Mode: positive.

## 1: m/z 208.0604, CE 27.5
(70.066,3); (72.081,2); (79.055,4); (84.081,4); (86.060,2); (89.039,4); (91.055,4); (94.066,5) (C6H8N+); (106.065,9) (C7H8N+); (116.050,9) (C8H6N+); (121.065,3); (124.076,2); (134.060,19) (C8H8NO+); (135.044,14) (C8H7O2+); (137.060,5) (C8H9O2+); (140.071,3); (157.076,2); (162.055,100) (C9H8NO2+); (162.091,3); (163.123,7); (180.065,9) (C9H10NO3+); (190.086,10); (191.118,13); (208.060,49) (precursor)
Assignment: C10H10NO4+; most likely C10H9NO4 as [M+H]+. No structure assigned.
Structure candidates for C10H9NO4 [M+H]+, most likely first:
  0.10 JS-1, O=C(O)C1Cc2cc(O)c(O)cc2C=N1
  0.04 6,8-dihydroxy-3,4-dihydroisoquinoline-3-carboxylic acid, O=C(O)C1Cc2cc(O)cc(O)c2C=N1
  0.03 O=C(O)C1=NCCc2cc(O)c(O)cc21 (in silico)
  0.83 none of these

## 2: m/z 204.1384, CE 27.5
(55.019,7) (C3H3O+); (60.045,3) (C2H6NO+); (67.055,10) (C5H7+); (68.050,4) (C4H6N+); (69.070,4) (C5H9+); (70.066,4) (C4H8N+); (79.055,20) (C6H7+); (80.050,2) (C5H6N+); (81.070,16) (C6H9+); (82.066,3) (C5H8N+); (91.055,13) (C7H7+); (93.070,24) (C7H9+); (94.066,16) (C6H8N+); (95.050,7) (C6H7O+); (95.086,3) (C7H11+); (96.081,3) (C6H10N+); (105.070,2) (C8H9+); (106.065,3) (C7H8N+); (107.050,7) (C7H7O+); (107.086,9) (C8H11+); (108.081,3) (C7H10N+); (109.065,2) (C7H9O+); (112.076,5) (C6H10NO+); (117.070,2) (C9H9+); (118.065,3) (C8H8N+); (119.085,6) (C9H11+); (120.081,17) (C8H10N+); (122.060,18) (C7H8NO+); (134.096,2) (C9H12N+); (135.081,3) (C9H11O+); (136.076,19) (C8H10NO+); (146.096,3); (148.075,13) (C9H10NO+); (176.143,9) (C12H18N+); (186.127,6); (204.138,100) (precursor)
Assignment: The ion is C13H18NO+.

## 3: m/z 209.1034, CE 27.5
(54.035,2); (55.019,2); (55.055,3); (56.965,6); (59.061,4) (C2H7N2+); (60.045,3); (67.925,2); (70.066,3); (79.055,3); (81.045,100) (C4H5N2+); (82.948,3); (84.081,4); (86.097,2); (91.055,4) (C7H7+); (95.049,3); (105.070,2); (107.086,4); (110.060,3); (110.071,3); (122.071,52) (C6H8N3+); (123.044,2); (123.975,2); (135.081,3); (139.098,31) (C6H11N4+); (140.082,3); (149.082,11) (C7H9N4+); (163.075,3); (163.098,5) (C8H11N4+); (164.082,4); (167.093,7) (C7H11N4O+); (181.108,87) (C8H13N4O+); (186.992,2); (209.105,2) (precursor)
Assignment: The ion is C9H13N4O2+.

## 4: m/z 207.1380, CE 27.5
(55.055,7) (C4H7+); (56.966,10); (57.071,4) (C4H9+); (67.055,30) (C5H7+); (69.034,10) (C4H5O+); (79.055,6) (C6H7+); (81.034,6) (C5H5O+); (81.070,8) (C6H9+); (83.050,5) (C5H7O+); (85.029,21) (C4H5O2+); (85.065,9) (C5H9O+); (91.055,12) (C7H7+); (93.070,11) (C7H9+); (95.050,8) (C6H7O+); (95.086,100) (C7H11+); (105.070,23) (C8H9+); (107.086,18) (C8H11+); (109.065,6) (C7H9O+); (109.101,8) (C8H13+); (119.086,20) (C9H11+); (121.065,6) (C8H9O+); (121.101,13) (C9H13+); (121.976,6); (123.081,34) (C8H11O+); (123.117,16) (C9H15+); (131.085,5) (C10H11+); (133.101,5) (C10H13+); (147.116,11) (C11H15+); (149.096,25) (C10H13O+); (161.133,12) (C12H17+); (165.052,6); (165.127,10) (C11H17O+); (166.051,9); (184.046,5); (189.127,13) (C13H17O+); (207.138,21) (precursor)
Assignment: The ion is C13H19O2+.
Structure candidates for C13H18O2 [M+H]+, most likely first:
  0.08 4-Oxo-b-ionone, CC(=O)C=CC1=C(C)C(=O)CCC1(C)C
  0.05 3,5,5-trimethyl-4-[(E)-3-oxobut-1-enyl]cyclohex-2-en-1-one, CC(=O)C=CC1C(C)=CC(=O)CC1(C)C
  0.87 none of these

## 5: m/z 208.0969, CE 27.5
(56.965,4); (65.039,4); (72.045,16) (C3H6NO+); (79.055,2); (83.049,2); (84.045,2); (91.055,55) (C7H7+); (94.066,2); (95.049,2); (105.071,2); (106.065,2); (109.065,3); (111.045,2); (119.049,25) (C8H7O+); (120.081,2); (121.065,2); (123.044,4) (C7H7O2+); (137.060,100) (C8H9O2+); (144.032,3); (150.054,2); (160.076,3); (162.055,2); (162.092,5) (C10H12NO+); (164.071,4); (167.049,5); (190.050,2); (190.086,9) (C11H12NO2+); (208.097,45) (precursor)
Assignment: The ion is C11H14NO3+. Likely class: Phenols.

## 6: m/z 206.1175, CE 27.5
(79.055,2); (85.029,13) (C4H5O2+); (103.055,2); (105.070,100) (C8H9+); (119.019,5); (122.097,17) (C8H12N+); (142.035,9); (146.096,5) (C10H12N+); (165.051,14); (188.107,23) (C12H14NO+); (206.117,11) (precursor)
Assignment: C12H16NO2+; most likely C12H15NO2 as [M+H]+. No structure assigned.
Structure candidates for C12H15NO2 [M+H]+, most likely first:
  0.47 4-oxo-N-(2-phenylethyl)butanamide, O=CCCC(=O)NCCc1ccccc1
  0.53 none of these

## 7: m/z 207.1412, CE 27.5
(57.071,60) (C4H9+); (58.996,11) (C2H3S+); (71.086,49) (C5H11+); (72.875,2); (77.006,100) (C2H5OS+); (207.141,56) (precursor)
Assignment: C10H23O2S+; most likely C10H22O2S as [M+H]+. No structure assigned.
Structure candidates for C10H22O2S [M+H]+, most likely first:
  0.17 2-octylsulfinylethanol, CCCCCCCC[S+]([O-])CCO
  0.83 none of these

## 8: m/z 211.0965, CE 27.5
(55.019,3); (56.966,3); (67.055,5) (C5H7+); (69.034,2); (79.055,3); (81.070,10) (C6H9+); (91.055,24) (C7H7+); (93.071,4) (C7H9+); (95.086,4); (103.055,2); (109.066,4) (C7H9O+); (109.102,10) (C8H13+); (117.070,5) (C9H9+); (119.086,42) (C9H11+); (123.081,3); (137.060,14) (C8H9O2+); (137.096,6) (C9H13O+); (147.080,100) (C10H11O+); (165.091,81) (C10H13O2+); (193.087,4) (C11H13O3+); (211.096,2) (precursor)
Assignment: C11H15O4+; most likely C11H14O4 as [M+H]+. No structure assigned.

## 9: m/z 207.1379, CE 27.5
(55.055,2); (56.966,3); (67.055,4); (69.034,6) (C4H5O+); (71.014,2); (79.055,6) (C6H7+); (81.070,6) (C6H9+); (91.055,6) (C7H7+); (95.050,8) (C6H7O+); (95.086,11) (C7H11+); (103.055,3); (105.070,12) (C8H9+); (107.086,12) (C8H11+); (109.065,21) (C7H9O+); (109.101,3); (119.086,5) (C9H11+); (121.102,4) (C9H13+); (123.081,18) (C8H11O+); (133.065,5) (C9H9O+); (147.044,3); (147.117,11) (C11H15+); (149.096,16) (C10H13O+); (151.075,100) (C9H11O2+); (166.052,7); (184.046,5); (189.128,6) (C13H17O+); (207.139,12) (precursor)
Assignment: The ion is C13H19O2+.

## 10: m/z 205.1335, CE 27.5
(56.050,10) (C3H6N+); (56.966,4); (63.929,3); (78.953,4); (79.055,3); (84.045,73) (C4H6NO+); (97.029,6); (99.044,2); (103.055,2); (105.070,100) (C8H9+); (118.065,2); (119.979,9); (122.097,41) (C8H12N+); (146.060,4); (146.096,5) (C10H12N+); (149.023,13); (159.044,4); (163.969,3); (165.051,3); (188.071,5); (205.134,5) (precursor)
Assignment: C12H17N2O+; most likely C12H16N2O as [M+H]+. No structure assigned.

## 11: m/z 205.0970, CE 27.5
(91.055,4) (C7H7+); (115.054,5) (C9H7+); (117.057,3); (117.070,3) (C9H9+); (118.065,53) (C8H8N+ from *c1c[nH]c2ccccc12); (130.065,4) (C9H8N+ indolylmethyl (quinolinium)); (132.081,12) (C9H10N+ from *Cc1c[nH]c2ccccc12); (142.065,4) (C10H8N+); (143.073,8); (144.081,21) (C10H10N+); (146.060,100) (C9H8NO+); (159.092,9) (C10H11N2+ tryptophan immonium); (170.060,8) (C11H8NO+); (188.070,79) (C11H10NO2+)
Assignment: [M+H]+, C11H12N2O2, NC(Cc1c[nH]c2ccccc12)C(=O)O, Tryptophan [level 2]. (Indoles and derivatives).

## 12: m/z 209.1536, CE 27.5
(57.071,4); (67.055,4) (C5H7+); (71.050,3); (79.055,4); (81.070,6) (C6H9+); (91.055,4) (C7H7+); (93.070,4); (95.050,4) (C6H7O+); (95.086,4) (C7H11+); (105.070,5) (C8H9+); (107.086,7) (C8H11+); (109.065,100) (C7H9O+); (109.101,13) (C8H13+); (111.081,2); (121.101,2); (123.081,8) (C8H11O+); (131.086,6) (C10H11+); (133.101,2); (135.081,27) (C9H11O+); (149.096,2); (153.091,3); (173.132,5) (C13H17+); (191.143,18) (C13H19O+); (209.153,5) (precursor)
Assignment: The ion is C13H21O2+.

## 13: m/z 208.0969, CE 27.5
(58.066,3) (C3H8N+); (72.045,10) (C3H6NO+); (72.081,2) (C4H10N+); (79.055,2) (C6H7+); (91.055,9) (C7H7+); (103.055,3) (C8H7+); (105.070,8) (C8H9+); (106.065,2) (C7H8N+); (115.054,4) (C9H7+); (117.070,2) (C9H9+); (119.049,5) (C8H7O+); (120.082,2) (C8H10N+); (121.065,3) (C8H9O+); (123.044,2) (C7H7O2+); (131.048,2); (133.065,5) (C9H9O+); (134.060,3) (C8H8NO+); (134.097,3) (C9H12N+); (137.060,36) (C8H9O2+); (144.081,6) (C10H10N+); (145.065,4) (C10H9O+); (146.061,2) (C9H8NO+); (148.052,3); (149.060,2) (C9H9O2+); (151.075,29) (C9H11O2+); (162.056,3) (C9H8NO2+); (162.091,7) (C10H12NO+); (163.075,3); (164.071,4) (C9H10NO2+); (165.078,6) (C9H11NO2+•); (172.076,3) (C11H10NO+); (178.086,5) (C10H12NO2+); (179.070,3) (C10H11O3+); (180.102,8) (C10H14NO2+); (190.086,41) (C11H12NO2+); (208.097,100) (precursor)
Assignment: The ion is C11H14NO3+.

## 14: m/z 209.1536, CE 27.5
(56.966,34); (57.034,19) (C3H5O+); (67.055,27) (C5H7+); (69.071,21) (C5H9+); (71.050,53) (C4H7O+); (81.071,31) (C6H9+); (84.045,22); (91.055,48) (C7H7+); (93.070,38) (C7H9+); (95.050,30) (C6H7O+); (95.086,59) (C7H11+); (97.065,17) (C6H9O+); (105.070,19) (C8H9+); (107.086,100) (C8H11+); (109.065,38) (C7H9O+); (109.101,41) (C8H13+); (111.081,28) (C7H11O+); (117.071,18); (119.085,26) (C9H11+); (121.102,67) (C9H13+); (123.081,42) (C8H11O+); (123.975,28); (133.102,43) (C10H13+); (135.080,49) (C9H11O+); (135.117,31) (C10H15+); (139.112,18) (C9H15O+); (147.116,20) (C11H15+); (149.096,53) (C10H13O+); (149.133,28) (C11H17+); (163.038,19); (163.075,24); (163.149,21) (C12H19+); (168.025,21); (173.133,29) (C13H17+); (191.143,63) (C13H19O+); (209.154,34) (precursor)
Assignment: The ion is C13H21O2+.

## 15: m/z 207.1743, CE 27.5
(55.055,9) (C4H7+); (56.966,7); (67.055,13) (C5H7+); (69.071,23) (C5H9+); (81.071,33) (C6H9+); (82.074,6); (83.050,37) (C5H7O+); (91.055,16) (C7H7+); (93.070,21) (C7H9+); (95.086,24) (C7H11+); (97.065,9) (C6H9O+); (105.070,26) (C8H9+); (107.086,20) (C8H11+); (109.066,6) (C7H9O+); (109.102,8) (C8H13+); (119.019,7); (119.086,12) (C9H11+); (120.020,7); (121.065,6) (C8H9O+); (121.101,10) (C9H13+); (123.081,100) (C8H11O+); (133.101,27) (C10H13+); (142.035,12); (143.036,19); (144.032,6); (147.117,10) (C11H15+); (149.133,10) (C11H17+); (151.112,20) (C10H15O+); (161.029,9); (161.133,6) (C12H17+); (165.051,20); (166.052,43); (167.049,6); (184.046,14); (189.164,23) (C14H21+); (207.174,93) (precursor)
Assignment: The ion is C14H23O+.

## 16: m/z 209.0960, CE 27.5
(56.965,3); (79.055,2); (95.050,11) (C6H7O+); (103.055,58) (C8H7+ from *C=Cc1ccccc1); (105.034,31) (C7H5O+ benzoyl); (117.848,2); (131.049,100) (C9H7O+); (144.081,5); (145.010,4); (149.060,3); (168.026,5); (181.099,3); (191.085,4) (C15H11+); (209.096,46) (precursor)
Assignment: C15H12O, seen as [M+H]+; assigned to Chalcone, O=C(C=Cc1ccccc1)c1ccccc1. Likely class: Linear 1,3-diarylpropanoids.
Structure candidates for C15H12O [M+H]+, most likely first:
  0.96 Chalcone, O=C(C=Cc1ccccc1)c1ccccc1
  0.04 none of these

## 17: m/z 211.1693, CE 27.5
(55.055,11) (C4H7+); (56.966,6); (57.071,5) (C4H9+); (67.055,32) (C5H7+); (69.034,11) (C4H5O+); (69.071,19) (C5H9+); (71.050,5) (C4H7O+); (79.055,4); (81.070,30) (C6H9+); (83.050,11) (C5H7O+); (83.086,11) (C6H11+); (85.065,5) (C5H9O+); (91.055,4) (C7H7+); (93.070,14) (C7H9+); (95.049,4); (95.086,43) (C7H11+); (99.081,5) (C6H11O+); (105.070,8) (C8H9+); (107.086,26) (C8H11+); (109.065,14) (C7H9O+); (109.101,100) (C8H13+); (111.081,5) (C7H11O+); (119.086,25); (121.101,13) (C9H13+); (123.081,14) (C8H11O+); (123.117,9) (C9H15+); (133.101,19) (C10H13+); (135.117,73) (C10H15+); (137.096,15) (C9H13O+); (149.133,5) (C11H17+); (151.112,11) (C10H15O+); (151.148,12) (C11H19+); (153.127,3); (165.164,3); (175.148,19) (C13H19+); (193.159,15) (C13H21O+)
Assignment: The ion is C13H23O2+.

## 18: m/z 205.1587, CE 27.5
(55.055,15) (C4H7+); (57.034,13) (C3H5O+); (57.071,27) (C4H9+); (65.039,18) (C5H5+); (67.055,100) (C5H7+); (69.071,20) (C5H9+); (78.931,8); (79.055,32) (C6H7+); (81.034,13) (C5H5O+); (81.071,33) (C6H9+); (91.055,44) (C7H7+); (93.071,36) (C7H9+); (95.050,14) (C6H7O+); (95.086,30) (C7H11+); (97.029,19); (103.055,8) (C8H7+); (104.055,9); (105.071,25) (C8H9+); (107.049,11) (C7H7O+); (107.086,28) (C8H11+); (109.102,23) (C8H13+); (117.070,20) (C9H9+); (119.019,20); (119.086,17) (C9H11+); (121.030,9); (121.102,32) (C9H13+); (131.086,29) (C10H11+); (142.035,30); (145.101,12) (C11H13+); (147.117,10) (C11H15+); (149.024,76); (160.045,10); (164.044,9); (165.051,77); (205.159,18) (precursor)
Assignment: The ion is C14H21O+.

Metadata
Source given for the study: Marchantia polymorpha
Acquired on: Q Exactive
Dataset: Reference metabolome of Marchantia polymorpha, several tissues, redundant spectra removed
